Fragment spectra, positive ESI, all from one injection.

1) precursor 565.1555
strong (>30%): 313.0706 [C17H13O6+] 397.0915 [C21H17O8+ (loss of C5H12O6)] 415.1020 [C21H19O9+ (loss of C5H10O5)] 433.1127 [C21H21O10+ (loss of C5H8O4)] 565.1542 [precursor]
medium (5-30%): 283.0601 [C16H11O5+] 337.0705 [C19H13O6+] 343.0812 [C18H15O7+] 367.0813 [C20H15O7+ (loss of C6H14O7)] 379.0785
weak (<5%): 73.0291 [C3H5O2+] 271.0600 295.0598 [C17H11O5+] 313.1057 323.0923 433.1723
What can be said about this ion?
C26H29O14+; most likely C26H28O14 as [M+H]+. No structure assigned. Eluted at 259 s.
Candidates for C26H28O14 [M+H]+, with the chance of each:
- O=c1cc(-c2ccc(O)cc2)oc2c(C3OC(CO)C(O)C(O)C3OC3OCC(O)C(O)C3O)c(O)cc(O)c12 (34%)
- Isovitexin 2''-O-arabinoside, O=c1cc(-c2ccc(O)cc2)oc2cc(O)c(C3OC(CO)C(O)C(O)C3OC3OCC(O)C(O)C3O)c(O)c12 (13%)
- not listed (53%)

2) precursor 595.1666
strong (>30%): 343.0811 [C18H15O7+] 445.1127 [C22H21O10+ (loss of C5H10O5)] 463.1234 [C22H23O11+ (loss of C5H8O4)] 595.1658 [precursor]
medium (5-30%): 313.0700 [C17H13O6+] 367.0808 [C20H15O7+] 397.0914 [C21H17O8+ (loss of C6H14O7)] 409.0916 427.1022 [C22H19O9+ (loss of C5H12O6)] 475.1230 [C23H23O11+ (loss of C4H8O4)]
weak (<5%): 301.0707 325.0695 373.0914 [C19H17O8+]
Best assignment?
Ion formula C27H31O15+; adduct and structure open. Class: Flavonoids. Eluted at 266 s.

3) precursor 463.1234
strong (>30%): 313.0704 [C17H13O6+ (loss of C5H10O5)] 343.0811 [C18H15O7+ (loss of C4H8O4)] 367.0810 [C20H15O7+ (loss of C2H8O4)] 409.0915 [C22H17O8+ (loss of 3 H2O)] 427.1018 [C22H19O9+ (loss of 2 H2O)]
medium (5-30%): 301.0710 [C16H13O6+ (loss of C6H10O5)] 325.0713 [C18H13O6+ (loss of C4H10O5)] 353.1016 [C20H17O6+ (loss of C2H6O5)] 379.0809 [C21H15O7+ (loss of CH8O4)] 381.0943 391.0802 [C22H15O7+ (loss of H8O4)] 397.0912 [C21H17O8+ (loss of CH6O3)] 445.1129 [C22H21O10+ (loss of H2O)]
weak (<5%): 339.0878 463.1196 [precursor]
What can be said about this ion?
Ion formula C22H23O11+; adduct and structure open. Class: Flavonoids. Eluted at 262 s.

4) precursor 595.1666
strong (>30%): 313.0705 [C17H13O6+] 343.0812 [C18H15O7+] 367.0812 [C20H15O7+] 397.0918 [C21H17O8+ (loss of C6H14O7)] 409.0915 427.1023 [C22H19O9+ (loss of C5H12O6)] 445.1128 [C22H21O10+ (loss of C5H10O5)] 463.1235 [C22H23O11+ (loss of C5H8O4)]
medium (5-30%): 73.0291 [C3H5O2+] 353.1017 [C20H17O6+] 379.0817 391.0811
weak (<5%): 301.0704 [C16H13O6+] 325.0709 381.0968 [C21H17O7+]
What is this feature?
Ion formula C27H31O15+; adduct and structure open. Class: Flavonoids. Eluted at 260 s.

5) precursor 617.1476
strong (>30%): 485.1059 [C22H22NaO11+ (loss of C5H8O4)] 617.1472 [precursor]
medium (5-30%): 81.0104 428.3068 451.0816 452.8020 467.0921 472.1969 484.4165 497.1058 [C23H22NaO11+ (loss of C4H8O4)]
weak (<5%): 90.8873
Which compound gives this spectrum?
Ion formula C27H30NaO15+; adduct and structure open. Eluted at 266 s.

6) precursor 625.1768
strong (>30%): 301.0705 [C16H13O6+] 343.0812 [C18H15O7+] 445.1126 [C22H21O10+ (loss of C6H12O6)] 463.1234 [C22H23O11+ (loss of C6H10O5)]
medium (5-30%): 85.0290 [C4H5O2+] 313.0704 [C17H13O6+] 325.0704 [C18H13O6+] 367.0812 [C20H15O7+] 397.0920 [C21H17O8+] 409.0907 427.1024 [C22H19O9+ (loss of C6H14O7)] 505.1347 [C24H25O12+ (loss of C4H8O4)] 625.1689
weak (<5%): 127.0392 145.0500 373.0919 [C19H17O8+]
Identity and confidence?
Ion formula C28H33O16+; adduct and structure open. Eluted at 259 s.

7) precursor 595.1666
strong (>30%): 343.0811 [C18H15O7+] 445.1127 [C22H21O10+ (loss of C5H10O5)] 463.1233 [C22H23O11+ (loss of C5H8O4)] 595.1656 [precursor]
medium (5-30%): 313.0704 [C17H13O6+] 367.0811 [C20H15O7+] 397.0917 [C21H17O8+ (loss of C6H14O7)] 409.0917 427.1023 [C22H19O9+ (loss of C5H12O6)] 475.1232 [C23H23O11+ (loss of C4H8O4)]
weak (<5%): 301.0704 325.0701 373.0916 [C19H17O8+]
Identity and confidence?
Ion formula C27H31O15+; adduct and structure open. Class: Flavonoids. Eluted at 265 s.

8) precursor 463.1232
strong (>30%): 313.0705 [C17H13O6+ (loss of C5H10O5)] 343.0812 [C18H15O7+ (loss of C4H8O4)] 367.0813 [C20H15O7+ (loss of C2H8O4)] 409.0917 [C22H17O8+ (loss of 3 H2O)] 427.1026 [C22H19O9+ (loss of 2 H2O)]
medium (5-30%): 301.0707 [C16H13O6+ (loss of C6H10O5)] 325.0704 [C18H13O6+ (loss of C4H10O5)] 339.0862 [C19H15O6+ (loss of C3H8O5)] 353.1020 [C20H17O6+ (loss of C2H6O5)] 379.0811 [C21H15O7+ (loss of CH8O4)] 381.0960 [C21H17O7+ (loss of CH6O4)] 391.0811 [C22H15O7+ (loss of H8O4)] 397.0916 [C21H17O8+ (loss of CH6O3)] 445.1127 [C22H21O10+ (loss of H2O)]
weak (<5%): 463.1217 [precursor]
Which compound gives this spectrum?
Ion formula C22H23O11+; adduct and structure open. Class: Flavonoids. Eluted at 261 s.

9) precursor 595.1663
strong (>30%): 313.0705 [C17H13O6+] 343.0811 [C18H15O7+] 367.0811 [C20H15O7+] 427.1024 [C22H19O9+ (loss of C5H12O6)] 445.1128 [C22H21O10+ (loss of C5H10O5)] 463.1234 [C22H23O11+ (loss of C5H8O4)] 595.1651 [precursor]
medium (5-30%): 301.0708 [C16H13O6+] 325.0710 [C18H13O6+] 397.0919 [C21H17O8+ (loss of C6H14O7)] 409.0917 475.1240 [C23H23O11+ (loss of C4H8O4)]
weak (<5%): 73.0291 [C3H5O2+] 353.1015 373.0915 [C19H17O8+] 379.0825 381.0968
Which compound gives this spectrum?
Ion formula C27H31O15+; adduct and structure open. Class: Flavonoids. Eluted at 264 s.

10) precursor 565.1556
strong (>30%): 313.0705 [C17H13O6+] 337.0705 [C19H13O6+] 397.0914 [C21H17O8+ (loss of C5H12O6)] 415.1021 [C21H19O9+ (loss of C5H10O5)] 433.1128 [C21H21O10+ (loss of C5H8O4)] 565.1555 [precursor]
medium (5-30%): 283.0598 [C16H11O5+] 367.0808 [C20H15O7+ (loss of C6H14O7)] 379.0810
weak (<5%): 73.0292 271.0592 295.0600 [C17H11O5+] 343.0821 [C18H15O7+] 351.0871 445.1151
Which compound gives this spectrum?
C26H29O14+; most likely C26H28O14 as [M+H]+. No structure assigned. Eluted at 258 s.
Candidates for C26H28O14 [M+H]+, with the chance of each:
- O=c1cc(-c2ccc(O)cc2)oc2c(C3OC(CO)C(O)C(O)C3OC3OCC(O)C(O)C3O)c(O)cc(O)c12 (34%)
- Isovitexin 2''-O-arabinoside, O=c1cc(-c2ccc(O)cc2)oc2cc(O)c(C3OC(CO)C(O)C(O)C3OC3OCC(O)C(O)C3O)c(O)c12 (13%)
- not listed (53%)

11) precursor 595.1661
strong (>30%): 313.0704 [C17H13O6+] 343.0811 [C18H15O7+] 367.0811 [C20H15O7+] 397.0916 [C21H17O8+ (loss of C6H14O7)] 409.0916 427.1025 [C22H19O9+ (loss of C5H12O6)] 445.1126 [C22H21O10+ (loss of C5H10O5)] 463.1233 [C22H23O11+ (loss of C5H8O4)]
medium (5-30%): 73.0290 [C3H5O2+] 379.0817 391.0795
weak (<5%): 301.0712 353.1010 [C20H17O6+] 381.0965 [C21H17O7+]
What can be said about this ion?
Ion formula C27H31O15+; adduct and structure open. Class: Flavonoids. Eluted at 261 s.

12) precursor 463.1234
strong (>30%): 313.0704 [C17H13O6+ (loss of C5H10O5)] 343.0810 [C18H15O7+ (loss of C4H8O4)] 367.0810 [C20H15O7+ (loss of C2H8O4)] 397.0916 [C21H17O8+ (loss of CH6O3)] 409.0914 [C22H17O8+ (loss of 3 H2O)] 427.1021 [C22H19O9+ (loss of 2 H2O)]
medium (5-30%): 339.0858 [C19H15O6+ (loss of C3H8O5)] 353.1016 [C20H17O6+ (loss of C2H6O5)] 379.0811 [C21H15O7+ (loss of CH8O4)] 381.0963 [C21H17O7+ (loss of CH6O4)] 391.0809 [C22H15O7+ (loss of H8O4)] 445.1127 [C22H21O10+ (loss of H2O)]
weak (<5%): 301.0707 [C16H13O6+ (loss of C6H10O5)] 325.0699 [C18H13O6+ (loss of C4H10O5)] 463.1216 [precursor]
What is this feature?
Ion formula C22H23O11+; adduct and structure open. Class: Flavonoids. Eluted at 260 s.

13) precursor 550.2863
strong (>30%): 71.0498 [C4H7O+] 85.0290 [C4H5O2+] 123.0806 [C8H11O+] 129.0547 [C6H9O3+] 225.1485 [C13H21O3+]
medium (5-30%): 83.0497 [C5H7O+] 111.0445 [C6H7O2+] 147.0652 [C6H11O4+] 181.1222 [C11H17O2+] 207.1380 [C13H19O2+]
weak (<5%): 75.0445 [C3H7O2+] 127.0392 [C6H7O3+] 149.0962 157.0858 [C8H13O3+] 255.0873 335.1855
Best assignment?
C25H44NO12+; most likely C25H40O12 as [M+NH4]+. No structure assigned. Eluted at 263 s.

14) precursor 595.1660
strong (>30%): 313.0705 [C17H13O6+] 343.0812 [C18H15O7+] 367.0812 [C20H15O7+] 397.0923 [C21H17O8+ (loss of C6H14O7)] 409.0921 427.1022 [C22H19O9+ (loss of C5H12O6)] 445.1129 [C22H21O10+ (loss of C5H10O5)] 463.1237 [C22H23O11+ (loss of C5H8O4)]
medium (5-30%): 73.0291 [C3H5O2+] 301.0705 [C16H13O6+] 353.1026 [C20H17O6+] 379.0821 391.0800
weak (<5%): 313.0345 325.0727 381.0964 [C21H17O7+]
What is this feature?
Ion formula C27H31O15+; adduct and structure open. Class: Flavonoids. Eluted at 263 s.

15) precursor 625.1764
strong (>30%): 343.0810 [C18H15O7+] 445.1126 [C22H21O10+ (loss of C6H12O6)] 463.1236 [C22H23O11+ (loss of C6H10O5)]
medium (5-30%): 85.0291 [C4H5O2+] 301.0703 [C16H13O6+] 313.0705 [C17H13O6+] 325.0708 [C18H13O6+] 367.0810 [C20H15O7+] 397.0938 409.0922 427.1017 [C22H19O9+ (loss of C6H14O7)] 625.1801 [precursor]
weak (<5%): 505.1332 [C24H25O12+ (loss of C4H8O4)]
Best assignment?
Ion formula C28H33O16+; adduct and structure open. Eluted at 260 s.

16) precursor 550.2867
strong (>30%): 71.0498 [C4H7O+] 85.0290 [C4H5O2+] 123.0805 [C8H11O+] 129.0546 [C6H9O3+] 147.0654 [C6H11O4+] 225.1487 [C13H21O3+]
medium (5-30%): 83.0497 [C5H7O+] 83.9974 111.0446 [C6H7O2+] 146.0527 151.1120 [C10H15O+] 157.0858 [C8H13O3+] 181.1222 [C11H17O2+] 207.1379 [C13H19O2+] 213.1645 [C16H21+] 222.1124 [C12H16NO3+]
weak (<5%): 92.1179
Which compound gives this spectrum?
C25H44NO12+; most likely C25H40O12 as [M+NH4]+. No structure assigned. Eluted at 265 s.

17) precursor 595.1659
strong (>30%): 313.0705 [C17H13O6+] 343.0811 [C18H15O7+] 367.0811 [C20H15O7+] 397.0916 [C21H17O8+ (loss of C6H14O7)] 409.0916 427.1023 [C22H19O9+ (loss of C5H12O6)] 445.1127 [C22H21O10+ (loss of C5H10O5)] 463.1234 [C22H23O11+ (loss of C5H8O4)]
medium (5-30%): 73.0290 [C3H5O2+] 353.1020 [C20H17O6+] 379.0811 391.0808
weak (<5%): 301.0706 [C16H13O6+] 325.0705 381.0967 [C21H17O7+]
What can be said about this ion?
Ion formula C27H31O15+; adduct and structure open. Class: Flavonoids. Eluted at 259 s.

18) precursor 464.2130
strong (>30%): 97.0290 [C5H5O2+] 115.0393 [C5H7O3+] 133.0496 [C5H9O4+] 135.0805 [C9H11O+] 314.0748 344.0842 368.0854
medium (5-30%): 69.0341 [C4H5O+] 85.0290 [C4H5O2+] 87.0447 [C4H7O2+] 145.0499 [C6H9O4+] 147.9581 150.0760 [C5H12NO4+] 165.0909 [C10H13O2+] 177.0908 [C11H13O2+] 195.1014 [C11H15O3+] 201.0909 [C13H13O2+] 219.1018 [C13H15O3+] 231.1016 [C14H15O3+] 249.1117 [C14H17O4+] 313.0705 343.0812 354.1057 380.0850 382.1008 398.0927 410.0970 428.1041 446.1153 456.3715
weak (<5%): 67.8808 82.8664 164.0700 [C9H10NO2+]
What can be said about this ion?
C20H34NO11+; most likely C20H30O11 as [M+NH4]+. No structure assigned. Eluted at 259 s.
Candidates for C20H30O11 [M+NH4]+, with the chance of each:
- COc1ccc(CCOC2OC(COC3OC(CO)C(O)C3O)C(O)C(O)C2O)cc1 (8%)
- COc1ccc(CCOC2OC(CO)C(O)C(O)C2OC2OCC(O)(CO)C2O)cc1 (in silico) (5%)
- COc1ccc(CCOC2OC(COC3OCC(O)C(O)C3O)C(O)C(O)C2O)cc1 (4%)
- not listed (83%)

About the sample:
Source given for the study: Viridiplantae
Mass spectrometer: Orbitrap Fusion
Setting: botanical garden, adult live plants
Material: leaf
Study: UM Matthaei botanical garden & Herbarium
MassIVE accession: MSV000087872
